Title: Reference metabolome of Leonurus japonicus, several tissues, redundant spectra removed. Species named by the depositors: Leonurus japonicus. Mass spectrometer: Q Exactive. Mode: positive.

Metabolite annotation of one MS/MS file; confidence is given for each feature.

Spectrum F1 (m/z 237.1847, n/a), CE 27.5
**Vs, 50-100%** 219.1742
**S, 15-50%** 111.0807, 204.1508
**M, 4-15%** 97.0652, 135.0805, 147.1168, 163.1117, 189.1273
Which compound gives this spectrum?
Composition C15H25O2+; not identified further.
Peak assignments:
  219.1742 C15H23O+ (H2O lost)
  204.1508 C14H20O+•
  189.1273 C13H17O+ (C2H8O lost)
  163.1117 C11H15O+ (C4H10O lost)
  147.1168 C11H15+ (C4H10O2 lost)
  135.0805 C9H11O+
  111.0807 C7H11O+
  97.0652 C6H9O+

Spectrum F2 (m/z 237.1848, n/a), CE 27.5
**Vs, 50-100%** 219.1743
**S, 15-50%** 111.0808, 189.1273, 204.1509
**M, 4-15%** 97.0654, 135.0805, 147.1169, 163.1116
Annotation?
Composition C15H25O2+; not identified further.
Peak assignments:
  219.1743 C15H23O+ (H2O lost)
  204.1509 C14H20O+•
  189.1273 C13H17O+ (C2H8O lost)
  163.1116 C11H15O+ (C4H10O lost)
  147.1169 C11H15+ (C4H10O2 lost)
  135.0805 C9H11O+
  111.0808 C7H11O+
  97.0654 C6H9O+

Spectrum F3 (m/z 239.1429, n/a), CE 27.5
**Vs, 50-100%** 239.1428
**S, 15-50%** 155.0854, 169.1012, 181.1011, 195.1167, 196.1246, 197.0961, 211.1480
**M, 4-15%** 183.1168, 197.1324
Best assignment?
Composition C17H19O+; not identified further.
Peak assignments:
  239.1428 C17H19O+ (precursor)
  211.1480 C16H19+ (CO lost)
  197.1324 C15H17+ (C2H2O lost)
  197.0961 C14H13O+ (C3H6 lost)
  196.1246 C15H16+•
  195.1167 C15H15+ (C2H4O lost)
  183.1168 C14H15+ (C3H4O lost)
  181.1011 C14H13+ (C3H6O lost)
  169.1012 C13H13+ (C4H6O lost)
  155.0854 C12H11+ (C5H8O lost)

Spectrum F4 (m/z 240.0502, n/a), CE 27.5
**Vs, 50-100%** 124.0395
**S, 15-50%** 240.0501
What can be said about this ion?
Ion C10H10NO6+, likely [M+H]+ of C10H9NO6; structure open.
Chance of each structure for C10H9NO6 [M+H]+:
  O=C(O)CC(OC(=O)c1ccncc1)C(=O)O (in silico): 15%
  none of these: 85%
Peak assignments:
  240.0501 C10H10NO6+ (precursor)
  124.0395 C6H6NO2+

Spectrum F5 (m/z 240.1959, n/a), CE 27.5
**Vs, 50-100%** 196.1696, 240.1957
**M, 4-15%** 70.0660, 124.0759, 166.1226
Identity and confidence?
Composition C14H26NO2+; not identified further.
Peak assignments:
  240.1957 C14H26NO2+ (precursor)
  196.1696 C12H22NO+ (C2H4O lost)
  166.1226 C10H16NO+ (C4H10O lost)
  124.0759 C7H10NO+
  70.0660 C4H8N+

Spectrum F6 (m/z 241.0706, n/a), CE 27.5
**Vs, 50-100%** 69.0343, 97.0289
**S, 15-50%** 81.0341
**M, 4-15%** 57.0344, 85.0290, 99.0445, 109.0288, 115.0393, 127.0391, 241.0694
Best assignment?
Composition C11H13O6+; not identified further.
Peak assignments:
  241.0694 C11H13O6+ (precursor)
  127.0391 C6H7O3+
  115.0393 C5H7O3+
  109.0288 C6H5O2+
  99.0445 C5H7O2+
  97.0289 C5H5O2+
  85.0290 C4H5O2+
  81.0341 C5H5O+
  69.0343 C4H5O+
  57.0344 C3H5O+

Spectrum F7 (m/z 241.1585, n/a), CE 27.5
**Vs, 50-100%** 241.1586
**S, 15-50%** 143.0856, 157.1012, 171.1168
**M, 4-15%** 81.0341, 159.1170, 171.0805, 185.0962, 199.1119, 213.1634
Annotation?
Composition C17H21O+; not identified further.
Peak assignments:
  241.1586 C17H21O+ (precursor)
  213.1634 C16H21+ (CO lost)
  199.1119 C14H15O+ (C3H6 lost)
  185.0962 C13H13O+ (C4H8 lost)
  171.1168 C13H15+ (C4H6O lost)
  171.0805 C12H11O+ (C5H10 lost)
  159.1170 C12H15+ (C5H6O lost)
  157.1012 C12H13+ (C5H8O lost)
  143.0856 C11H11+ (C6H10O lost)
  81.0341 C5H5O+

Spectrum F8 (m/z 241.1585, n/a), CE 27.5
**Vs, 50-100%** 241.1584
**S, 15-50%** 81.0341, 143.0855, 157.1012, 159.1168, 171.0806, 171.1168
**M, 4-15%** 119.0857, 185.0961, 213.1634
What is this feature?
Composition C17H21O+; not identified further.
Peak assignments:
  241.1584 C17H21O+ (precursor)
  213.1634 C16H21+ (CO lost)
  185.0961 C13H13O+ (C4H8 lost)
  171.1168 C13H15+ (C4H6O lost)
  171.0806 C12H11O+ (C5H10 lost)
  159.1168 C12H15+ (C5H6O lost)
  157.1012 C12H13+ (C5H8O lost)
  143.0855 C11H11+ (C6H10O lost)
  119.0857 C9H11+
  81.0341 C5H5O+

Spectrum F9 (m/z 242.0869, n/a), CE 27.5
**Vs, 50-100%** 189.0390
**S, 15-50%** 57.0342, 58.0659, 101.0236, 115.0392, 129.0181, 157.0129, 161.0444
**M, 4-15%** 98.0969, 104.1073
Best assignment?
Composition C7H16NO8+; not identified further.
Peak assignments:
  189.0390 C7H9O6+ (2 H2O + NH3 lost)
  161.0444 C6H9O5+ (CH7NO3 lost)
  157.0129 C6H5O5+ (CH11NO3 lost)
  129.0181 C5H5O4+
  115.0392 C5H7O3+
  101.0236 C4H5O3+
  57.0342 C3H5O+

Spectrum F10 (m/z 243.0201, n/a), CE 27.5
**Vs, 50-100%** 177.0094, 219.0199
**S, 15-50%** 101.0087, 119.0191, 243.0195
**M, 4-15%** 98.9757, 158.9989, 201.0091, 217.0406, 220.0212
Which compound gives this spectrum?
Not annotated.

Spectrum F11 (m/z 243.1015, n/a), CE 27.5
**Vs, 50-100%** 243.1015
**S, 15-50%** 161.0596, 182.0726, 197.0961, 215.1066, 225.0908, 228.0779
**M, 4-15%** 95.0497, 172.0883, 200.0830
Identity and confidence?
Composition C15H15O3+; not identified further.
Peak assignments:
  243.1015 C15H15O3+ (precursor)
  228.0779 C14H12O3+•
  225.0908 C15H13O2+ (H2O lost)
  215.1066 C14H15O2+ (CO lost)
  200.0830 C13H12O2+•
  197.0961 C14H13O+ (CH2O2 lost)
  182.0726 C13H10O+•
  172.0883 C12H12O+•
  161.0596 C10H9O2+ (C5H6O lost)
  95.0497 C6H7O+

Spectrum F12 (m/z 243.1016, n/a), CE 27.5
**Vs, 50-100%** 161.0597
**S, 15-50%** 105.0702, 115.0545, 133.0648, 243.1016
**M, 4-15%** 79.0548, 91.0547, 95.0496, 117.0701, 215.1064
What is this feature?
Composition C15H15O3+; not identified further.
Peak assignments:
  243.1016 C15H15O3+ (precursor)
  215.1064 C14H15O2+ (CO lost)
  161.0597 C10H9O2+ (C5H6O lost)
  133.0648 C9H9O+
  117.0701 C9H9+
  115.0545 C9H7+
  105.0702 C8H9+
  95.0496 C6H7O+
  91.0547 C7H7+
  79.0548 C6H7+

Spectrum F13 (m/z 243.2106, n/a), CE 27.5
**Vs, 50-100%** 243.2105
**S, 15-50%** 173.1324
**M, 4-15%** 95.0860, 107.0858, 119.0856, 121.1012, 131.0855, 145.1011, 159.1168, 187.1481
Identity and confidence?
Composition C18H27+; not identified further.
Chance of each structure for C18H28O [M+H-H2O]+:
  CCC=CCC=CCC=CC=CC(O)CC=CCC (in silico): 4%
  CCC=CCC=CC=CC(O)CC=CCC=CCC (in silico): 3%
  CCC=CCC=CCC=CCC=CC=CC(O)CC (in silico): 3%
  none of these: 90%
Peak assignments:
  243.2105 C18H27+ (precursor)
  187.1481 C14H19+ (C4H8 lost)
  173.1324 C13H17+ (C5H10 lost)
  159.1168 C12H15+ (C6H12 lost)
  145.1011 C11H13+ (C7H14 lost)
  131.0855 C10H11+
  121.1012 C9H13+
  119.0856 C9H11+
  107.0858 C8H11+
  95.0860 C7H11+

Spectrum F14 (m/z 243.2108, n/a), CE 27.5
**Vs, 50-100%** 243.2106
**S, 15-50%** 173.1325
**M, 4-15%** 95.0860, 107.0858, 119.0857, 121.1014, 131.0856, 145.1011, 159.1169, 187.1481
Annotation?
Composition C18H27+; not identified further.
Chance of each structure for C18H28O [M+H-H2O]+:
  CCC=CCC=CCC=CC=CC(O)CC=CCC (in silico): 4%
  CCC=CCC=CC=CC(O)CC=CCC=CCC (in silico): 3%
  CCC=CCC=CCC=CCC=CC=CC(O)CC (in silico): 3%
  none of these: 90%
Peak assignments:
  243.2106 C18H27+ (precursor)
  187.1481 C14H19+ (C4H8 lost)
  173.1325 C13H17+ (C5H10 lost)
  159.1169 C12H15+ (C6H12 lost)
  145.1011 C11H13+ (C7H14 lost)
  131.0856 C10H11+
  121.1014 C9H13+
  119.0857 C9H11+
  107.0858 C8H11+
  95.0860 C7H11+

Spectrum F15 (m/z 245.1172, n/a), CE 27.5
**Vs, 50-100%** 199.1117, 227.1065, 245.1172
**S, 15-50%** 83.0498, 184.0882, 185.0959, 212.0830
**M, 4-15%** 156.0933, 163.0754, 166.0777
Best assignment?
Composition C15H17O3+; not identified further.
Peak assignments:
  245.1172 C15H17O3+ (precursor)
  227.1065 C15H15O2+ (H2O lost)
  212.0830 C14H12O2+•
  199.1117 C14H15O+ (CH2O2 lost)
  185.0959 C13H13O+ (C2H4O2 lost)
  184.0882 C13H12O+•
  166.0777 C13H10+•
  163.0754 C10H11O2+ (C5H6O lost)
  156.0933 C12H12+•
  83.0498 C5H7O+

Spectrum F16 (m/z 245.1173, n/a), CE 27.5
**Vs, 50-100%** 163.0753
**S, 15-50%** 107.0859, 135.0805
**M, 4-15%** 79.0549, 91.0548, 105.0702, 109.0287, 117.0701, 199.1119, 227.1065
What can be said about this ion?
Composition C15H17O3+; not identified further.
Peak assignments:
  227.1065 C15H15O2+ (H2O lost)
  199.1119 C14H15O+ (CH2O2 lost)
  163.0753 C10H11O2+ (C5H6O lost)
  135.0805 C9H11O+
  117.0701 C9H9+
  109.0287 C6H5O2+
  107.0859 C8H11+
  105.0702 C8H9+
  91.0548 C7H7+
  79.0549 C6H7+

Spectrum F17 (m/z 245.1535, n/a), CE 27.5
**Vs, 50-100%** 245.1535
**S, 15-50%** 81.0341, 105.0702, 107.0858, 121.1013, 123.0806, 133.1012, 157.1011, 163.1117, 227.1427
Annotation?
Composition C16H21O2+; not identified further.
Peak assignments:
  245.1535 C16H21O2+ (precursor)
  227.1427 C16H19O+ (H2O lost)
  163.1117 C11H15O+ (C5H6O lost)
  157.1011 C12H13+ (C4H8O2 lost)
  133.1012 C10H13+
  123.0806 C8H11O+
  121.1013 C9H13+
  107.0858 C8H11+
  105.0702 C8H9+
  81.0341 C5H5O+

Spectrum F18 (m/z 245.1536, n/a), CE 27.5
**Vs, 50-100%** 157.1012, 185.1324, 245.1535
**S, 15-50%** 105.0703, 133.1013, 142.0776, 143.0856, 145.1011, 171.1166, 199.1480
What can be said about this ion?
Composition C16H21O2+; not identified further.
Peak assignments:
  245.1535 C16H21O2+ (precursor)
  199.1480 C15H19+ (CH2O2 lost)
  185.1324 C14H17+ (C2H4O2 lost)
  171.1166 C13H15+ (C3H6O2 lost)
  157.1012 C12H13+ (C4H8O2 lost)
  145.1011 C11H13+
  143.0856 C11H11+
  142.0776 C11H10+•
  133.1013 C10H13+
  105.0703 C8H9+

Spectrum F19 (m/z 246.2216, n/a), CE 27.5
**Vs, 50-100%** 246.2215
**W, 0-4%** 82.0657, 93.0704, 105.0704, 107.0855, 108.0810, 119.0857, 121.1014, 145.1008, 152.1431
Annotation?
Composition C17H28N+; not identified further.
Peak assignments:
  246.2215 C17H28N+ (precursor)
  152.1431 C10H18N+ (C7H10 lost)
  145.1008 C11H13+
  121.1014 C9H13+
  119.0857 C9H11+
  108.0810 C7H10N+
  107.0855 C8H11+
  105.0704 C8H9+
  93.0704 C7H9+
  82.0657 C5H8N+

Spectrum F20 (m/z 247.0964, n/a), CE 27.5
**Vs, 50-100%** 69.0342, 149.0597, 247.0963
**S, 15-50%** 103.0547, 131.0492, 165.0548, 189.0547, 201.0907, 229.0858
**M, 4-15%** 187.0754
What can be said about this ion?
Composition C14H15O4+; not identified further.
Peak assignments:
  247.0963 C14H15O4+ (precursor)
  229.0858 C14H13O3+ (H2O lost)
  201.0907 C13H13O2+ (CH2O2 lost)
  189.0547 C11H9O3+ (C3H6O lost)
  187.0754 C12H11O2+ (C2H4O2 lost)
  165.0548 C9H9O3+ (C5H6O lost)
  149.0597 C9H9O2+ (C5H6O2 lost)
  131.0492 C9H7O+
  103.0547 C8H7+
  69.0342 C4H5O+

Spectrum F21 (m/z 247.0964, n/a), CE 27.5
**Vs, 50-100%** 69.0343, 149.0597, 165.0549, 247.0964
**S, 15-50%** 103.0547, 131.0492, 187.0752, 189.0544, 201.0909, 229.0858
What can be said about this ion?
Composition C14H15O4+; not identified further.
Peak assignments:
  247.0964 C14H15O4+ (precursor)
  229.0858 C14H13O3+ (H2O lost)
  201.0909 C13H13O2+ (CH2O2 lost)
  189.0544 C11H9O3+ (C3H6O lost)
  187.0752 C12H11O2+ (C2H4O2 lost)
  165.0549 C9H9O3+ (C5H6O lost)
  149.0597 C9H9O2+ (C5H6O2 lost)
  131.0492 C9H7O+
  103.0547 C8H7+
  69.0343 C4H5O+

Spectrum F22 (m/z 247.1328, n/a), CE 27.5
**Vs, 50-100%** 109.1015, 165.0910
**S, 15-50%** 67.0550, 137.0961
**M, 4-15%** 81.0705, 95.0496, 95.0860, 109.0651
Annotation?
Composition C15H19O3+; not identified further.
Peak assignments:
  165.0910 C10H13O2+ (C5H6O lost)
  137.0961 C9H13O+
  109.1015 C8H13+
  109.0651 C7H9O+
  95.0860 C7H11+
  95.0496 C6H7O+
  81.0705 C6H9+
  67.0550 C5H7+

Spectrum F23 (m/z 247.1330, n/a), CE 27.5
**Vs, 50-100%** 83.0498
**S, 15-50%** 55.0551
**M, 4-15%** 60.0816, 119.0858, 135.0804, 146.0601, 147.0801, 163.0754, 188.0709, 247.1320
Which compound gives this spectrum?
Composition C15H19O3+; not identified further.
Peak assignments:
  247.1320 C15H19O3+ (precursor)
  163.0754 C10H11O2+ (C5H8O lost)
  147.0801 C10H11O+
  135.0804 C9H11O+
  119.0858 C9H11+
  83.0498 C5H7O+
  55.0551 C4H7+

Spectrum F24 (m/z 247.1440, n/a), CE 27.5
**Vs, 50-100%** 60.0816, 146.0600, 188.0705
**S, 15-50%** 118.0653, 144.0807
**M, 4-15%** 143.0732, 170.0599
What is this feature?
Putatively Hypaphorine (C14H18N2O2, [M+H]+): C[N+](C)(C)C(Cc1c[nH]c2ccccc12)C(=O)[O-].
Peak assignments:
  188.0705 C11H10NO2+ (C3H9N lost)
  170.0599 C11H8NO+ (C3H11NO lost)
  146.0600 C9H8NO+
  144.0807 C10H10N+
  118.0653 C8H8N+ (piece *c1c[nH]c2ccccc12)
  60.0816 C3H10N+ protonated trimethylamine

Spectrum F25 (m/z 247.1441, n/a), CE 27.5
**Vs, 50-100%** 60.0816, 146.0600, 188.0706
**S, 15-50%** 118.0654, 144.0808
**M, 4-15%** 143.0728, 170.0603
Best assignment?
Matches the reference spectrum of Hypaphorine. Formula C14H18N2O2, ion [M+H]+, structure C(c1c[nH]c2ccccc12)C(C(=O)[O-])[N+](C)(C)C.
Peak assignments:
  188.0706 C11H10NO2+ (C3H9N lost)
  170.0603 C11H8NO+ (C3H11NO lost)
  146.0600 C9H8NO+
  144.0808 C10H10N+
  118.0654 C8H8N+ (piece *c1c[nH]c2ccccc12)
  60.0816 C3H10N+ protonated trimethylamine

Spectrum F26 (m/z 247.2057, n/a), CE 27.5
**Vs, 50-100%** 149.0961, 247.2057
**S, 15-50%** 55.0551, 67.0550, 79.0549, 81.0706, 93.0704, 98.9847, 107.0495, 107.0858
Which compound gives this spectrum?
Composition C17H27O+; not identified further.
Peak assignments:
  247.2057 C17H27O+ (precursor)
  149.0961 C10H13O+ (C7H14 lost)
  107.0858 C8H11+
  107.0495 C7H7O+
  93.0704 C7H9+
  81.0706 C6H9+
  79.0549 C6H7+
  67.0550 C5H7+
  55.0551 C4H7+

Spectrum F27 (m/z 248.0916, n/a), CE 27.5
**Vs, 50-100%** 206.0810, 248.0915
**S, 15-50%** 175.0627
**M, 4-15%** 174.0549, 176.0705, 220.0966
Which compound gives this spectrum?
Ion C13H14NO4+, likely [M+H]+ of C13H13NO4; structure open.
Chance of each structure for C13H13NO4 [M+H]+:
  methyl 5,8-dimethoxyquinoline-2-carboxylate, COC(=O)c1ccc2c(OC)ccc(OC)c2n1: 20%
  none of these: 80%
Peak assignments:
  248.0915 C13H14NO4+ (precursor)
  220.0966 C12H14NO3+ (CO lost)
  206.0810 C11H12NO3+ (C2H2O lost)
  176.0705 C10H10NO2+ (C3H4O2 lost)
  175.0627 C10H9NO2+•
  174.0549 C10H8NO2+ (C3H6O2 lost)

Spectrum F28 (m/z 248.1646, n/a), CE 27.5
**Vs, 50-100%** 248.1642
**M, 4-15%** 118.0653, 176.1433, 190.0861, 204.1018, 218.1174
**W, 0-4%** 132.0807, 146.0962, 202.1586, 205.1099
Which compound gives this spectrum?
Ion C15H22NO2+, likely [M+H]+ of C15H21NO2; structure open.
Peak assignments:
  248.1642 C15H22NO2+ (precursor)
  218.1174 C13H16NO2+ (C2H6 lost)
  205.1099 C12H15NO2+•
  204.1018 C12H14NO2+ (C3H8 lost)
  202.1586 C14H20N+ (CH2O2 lost)
  190.0861 C11H12NO2+ (C4H10 lost)
  176.1433 C12H18N+ (C3H4O2 lost)
  146.0962 C10H12N+
  132.0807 C9H10N+
  118.0653 C8H8N+

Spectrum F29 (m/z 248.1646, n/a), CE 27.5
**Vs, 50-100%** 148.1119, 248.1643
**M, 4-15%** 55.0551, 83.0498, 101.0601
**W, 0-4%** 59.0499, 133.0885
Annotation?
Composition C15H22NO2+; not identified further.
Peak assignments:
  248.1643 C15H22NO2+ (precursor)
  148.1119 C10H14N+
  101.0601 C5H9O2+
  83.0498 C5H7O+
  59.0499 C3H7O+
  55.0551 C4H7+

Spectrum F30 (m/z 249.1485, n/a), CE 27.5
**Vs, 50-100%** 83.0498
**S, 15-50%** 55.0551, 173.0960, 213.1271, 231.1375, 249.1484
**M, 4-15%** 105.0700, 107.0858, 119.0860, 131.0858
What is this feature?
Composition C15H21O3+; not identified further.
Peak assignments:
  249.1484 C15H21O3+ (precursor)
  231.1375 C15H19O2+ (H2O lost)
  213.1271 C15H17O+ (2 H2O lost)
  173.0960 C12H13O+ (C3H8O2 lost)
  131.0858 C10H11+
  119.0860 C9H11+
  107.0858 C8H11+
  105.0700 C8H9+
  83.0498 C5H7O+
  55.0551 C4H7+

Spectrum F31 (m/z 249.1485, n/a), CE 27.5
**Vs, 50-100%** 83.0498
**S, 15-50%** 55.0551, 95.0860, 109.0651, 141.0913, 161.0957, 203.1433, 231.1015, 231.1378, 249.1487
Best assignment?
Composition C15H21O3+; not identified further. Class: Prenol lipids.
Peak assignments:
  249.1487 C15H21O3+ (precursor)
  231.1378 C15H19O2+ (H2O lost)
  203.1433 C14H19O+ (CH2O2 lost)
  161.0957 C11H13O+ (C4H8O2 lost)
  141.0913 C8H13O2+
  109.0651 C7H9O+
  95.0860 C7H11+
  83.0498 C5H7O+
  55.0551 C4H7+

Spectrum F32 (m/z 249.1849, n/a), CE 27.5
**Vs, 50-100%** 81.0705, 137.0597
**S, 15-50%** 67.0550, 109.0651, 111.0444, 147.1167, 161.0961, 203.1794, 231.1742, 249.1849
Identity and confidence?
Composition C16H25O2+; not identified further.
Peak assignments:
  249.1849 C16H25O2+ (precursor)
  231.1742 C16H23O+ (H2O lost)
  203.1794 C15H23+ (CH2O2 lost)
  161.0961 C11H13O+ (C5H12O lost)
  147.1167 C11H15+
  137.0597 C8H9O2+
  111.0444 C6H7O2+
  109.0651 C7H9O+
  81.0705 C6H9+
  67.0550 C5H7+

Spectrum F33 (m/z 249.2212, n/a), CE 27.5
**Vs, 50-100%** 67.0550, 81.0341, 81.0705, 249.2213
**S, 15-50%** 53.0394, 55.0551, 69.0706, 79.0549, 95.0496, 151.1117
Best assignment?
Composition C17H29O+; not identified further.
Peak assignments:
  249.2213 C17H29O+ (precursor)
  151.1117 C10H15O+ (C7H14 lost)
  95.0496 C6H7O+
  81.0705 C6H9+
  81.0341 C5H5O+
  79.0549 C6H7+
  69.0706 C5H9+
  67.0550 C5H7+
  55.0551 C4H7+
  53.0394 C4H5+

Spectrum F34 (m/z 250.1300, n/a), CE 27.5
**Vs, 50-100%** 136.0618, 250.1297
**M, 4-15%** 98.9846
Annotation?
Ion C11H16N5O2+, likely [M+H]+ of C11H15N5O2; structure open.
Peak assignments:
  250.1297 C11H16N5O2+ (precursor)
  136.0618 C5H6N5+

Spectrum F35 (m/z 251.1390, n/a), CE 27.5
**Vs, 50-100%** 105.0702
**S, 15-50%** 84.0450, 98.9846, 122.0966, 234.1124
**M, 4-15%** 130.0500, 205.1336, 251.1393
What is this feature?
Ion C13H19N2O3+, likely [M+H]+ of C13H18N2O3; structure open.
Chance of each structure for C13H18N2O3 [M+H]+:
  2-amino-5-oxo-5-(2-phenylethylamino)pentanoic acid, NC(CCC(=O)NCCc1ccccc1)C(=O)O (in silico): 23%
  none of these: 77%
Peak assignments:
  251.1393 C13H19N2O3+ (precursor)
  234.1124 C13H16NO3+ (NH3 lost)
  205.1336 C12H17N2O+ (CH2O2 lost)
  130.0500 C5H8NO3+
  122.0966 C8H12N+
  105.0702 C8H9+
  84.0450 C4H6NO+

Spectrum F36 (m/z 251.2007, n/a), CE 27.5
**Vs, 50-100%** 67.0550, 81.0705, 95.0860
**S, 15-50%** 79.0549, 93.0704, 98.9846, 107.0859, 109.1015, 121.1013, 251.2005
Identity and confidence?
Composition C16H27O2+; not identified further.
Peak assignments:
  251.2005 C16H27O2+ (precursor)
  121.1013 C9H13+
  109.1015 C8H13+
  107.0859 C8H11+
  95.0860 C7H11+
  93.0704 C7H9+
  81.0705 C6H9+
  79.0549 C6H7+
  67.0550 C5H7+

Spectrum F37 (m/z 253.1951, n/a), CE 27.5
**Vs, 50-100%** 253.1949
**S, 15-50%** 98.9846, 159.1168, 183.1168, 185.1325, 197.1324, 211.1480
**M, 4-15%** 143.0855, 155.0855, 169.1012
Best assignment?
Composition C19H25+; not identified further.
Peak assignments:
  253.1949 C19H25+ (precursor)
  211.1480 C16H19+ (C3H6 lost)
  197.1324 C15H17+ (C4H8 lost)
  185.1325 C14H17+ (C5H8 lost)
  183.1168 C14H15+ (C5H10 lost)
  169.1012 C13H13+ (C6H12 lost)
  159.1168 C12H15+ (C7H10 lost)
  155.0855 C12H11+ (C7H14 lost)
  143.0855 C11H11+

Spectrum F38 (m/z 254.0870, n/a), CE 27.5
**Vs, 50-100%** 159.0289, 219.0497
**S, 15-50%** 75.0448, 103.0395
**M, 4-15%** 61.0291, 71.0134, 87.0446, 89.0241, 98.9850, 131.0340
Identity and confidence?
Ion C8H16NO8+, likely [M+NH4]+ of C8H12O8; structure open.
Chance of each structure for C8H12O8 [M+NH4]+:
  COC(=O)C(O)C(O)(C(=O)OC)C(=O)OC (in silico): 13%
  COC(=O)C(O)C(O)(CC(=O)O)C(=O)OC: 9%
  none of these: 78%
Peak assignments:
  219.0497 C8H11O7+ (H2O + NH3 lost)
  159.0289 C6H7O5+ (C2H9NO3 lost)
  131.0340 C5H7O4+
  103.0395 C4H7O3+
  89.0241 C3H5O3+
  87.0446 C4H7O2+
  75.0448 C3H7O2+
  71.0134 C3H3O2+
  61.0291 C2H5O2+
